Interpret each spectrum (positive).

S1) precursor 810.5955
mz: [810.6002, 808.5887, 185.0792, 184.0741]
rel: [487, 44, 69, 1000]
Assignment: C46H85NO8P+; most likely C46H84NO8P as [M+H]+. No structure assigned. Eluted at 310 s.

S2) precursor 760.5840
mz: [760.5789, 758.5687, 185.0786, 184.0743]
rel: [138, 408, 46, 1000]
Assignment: PC 34:1, C42H82NO8P, [M+H]+; phosphatidylcholine by its class-specific fragments. Sum composition; the individual chains are not resolved. Eluted at 325 s.

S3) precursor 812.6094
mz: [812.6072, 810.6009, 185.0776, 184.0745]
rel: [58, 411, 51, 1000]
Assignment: C46H87NO8P+; most likely C46H86NO8P as [M+H]+. No structure assigned. Eluted at 331 s.

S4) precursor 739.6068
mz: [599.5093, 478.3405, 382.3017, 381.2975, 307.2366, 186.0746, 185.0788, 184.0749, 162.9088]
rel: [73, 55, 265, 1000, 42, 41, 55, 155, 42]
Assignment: The ion is C42H84NaO8+. Eluted at 332 s.

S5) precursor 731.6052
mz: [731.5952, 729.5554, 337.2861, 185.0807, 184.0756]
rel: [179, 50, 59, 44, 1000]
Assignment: [M+H]+ of SM 36:1;O2, C41H83N2O6P (rule-based lipid annotation). Eluted at 338 s.
Peaks: 184.0756 C12H10NO+

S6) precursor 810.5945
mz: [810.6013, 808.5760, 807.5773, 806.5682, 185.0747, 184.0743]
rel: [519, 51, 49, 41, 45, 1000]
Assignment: C46H85NO8P+; most likely C46H84NO8P as [M+H]+. No structure assigned. Likely class: Glycerophospholipids. Eluted at 352 s.

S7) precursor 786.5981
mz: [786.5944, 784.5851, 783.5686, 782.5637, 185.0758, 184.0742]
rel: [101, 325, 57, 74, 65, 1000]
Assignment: Level 3: PC 36:2 | C44H84NO8P | [M+H]+. Eluted at 352 s.

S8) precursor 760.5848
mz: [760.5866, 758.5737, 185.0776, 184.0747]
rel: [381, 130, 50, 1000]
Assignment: PC 34:1, C42H82NO8P, [M+H]+; phosphatidylcholine by its class-specific fragments. Sum composition; the individual chains are not resolved. Eluted at 361 s.

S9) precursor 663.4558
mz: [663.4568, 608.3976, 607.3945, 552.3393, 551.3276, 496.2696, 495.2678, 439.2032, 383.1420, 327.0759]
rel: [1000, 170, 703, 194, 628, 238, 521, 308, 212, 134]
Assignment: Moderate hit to Tris(2,4-di-tert-butylphenyl)phosphate, CC(C)(C)c1ccc(OP(=O)(Oc2ccc(C(C)(C)C)cc2C(C)(C)C)Oc2ccc(C(C)(C)C)cc2C(C)(C)C)c(C(C)(C)C)c1; C42H63O4P as [M+H]+. The formula is firmer than the structure. (Organic acids and derivatives > Organic phosphoric acids and derivatives). Eluted at 374 s.
Peaks: 663.4568 precursor | 607.3945 C38H56O4P+ (C4H8 lost) | 551.3276 C34H48O4P+ | 495.2678 C30H40O4P+ | 439.2032 C26H32O4P+ | 383.1420 C22H24O4P+ | 327.0759 C18H16O4P+

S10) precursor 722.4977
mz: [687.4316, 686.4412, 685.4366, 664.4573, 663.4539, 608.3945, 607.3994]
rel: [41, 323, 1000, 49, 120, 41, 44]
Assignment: No annotation. Eluted at 376 s.

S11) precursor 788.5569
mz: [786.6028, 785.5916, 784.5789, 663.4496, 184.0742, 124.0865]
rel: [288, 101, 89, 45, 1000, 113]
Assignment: ether phosphatidylcholine; PC O-38:8; C46H78NO7P; [M+H]+. Sum composition; the individual chains are not resolved. Eluted at 379 s.

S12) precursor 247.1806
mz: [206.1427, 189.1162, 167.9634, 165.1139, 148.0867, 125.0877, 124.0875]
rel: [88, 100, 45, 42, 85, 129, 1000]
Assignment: [M+H]+ of C15H22N2O; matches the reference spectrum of c1(C=CCNCCCCNC(C)=O)ccccc1. Isomers are not excluded. Eluted at 402 s.

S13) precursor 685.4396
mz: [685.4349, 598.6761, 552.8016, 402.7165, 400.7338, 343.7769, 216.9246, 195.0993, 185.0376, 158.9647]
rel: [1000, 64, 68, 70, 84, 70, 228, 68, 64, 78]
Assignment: No annotation. Eluted at 419 s.

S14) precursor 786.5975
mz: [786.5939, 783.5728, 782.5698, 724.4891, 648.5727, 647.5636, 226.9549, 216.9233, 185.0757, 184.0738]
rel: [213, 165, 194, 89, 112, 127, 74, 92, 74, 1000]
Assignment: Lipid: PC 36:2 (C44H84NO8P, [M+H]+). Sum composition; the individual chains are not resolved. Eluted at 439 s.
Peaks: 786.5939 precursor | 647.5636 C41H75O5+

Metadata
Sample origin: Homo sapiens
Mass spectrometer: maXis
Preparation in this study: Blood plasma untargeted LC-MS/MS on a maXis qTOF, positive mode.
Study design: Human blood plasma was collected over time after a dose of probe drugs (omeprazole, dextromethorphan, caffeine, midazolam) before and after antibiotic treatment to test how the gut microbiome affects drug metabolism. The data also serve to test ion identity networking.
Method: LC-MS/MS positive mode maXis
Time: 005 min after dosing
Material: blood plasma
Treatment: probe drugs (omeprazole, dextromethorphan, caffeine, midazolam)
Clinical group: before antibiotics
Data set: INN - Drug Metabolism Blood
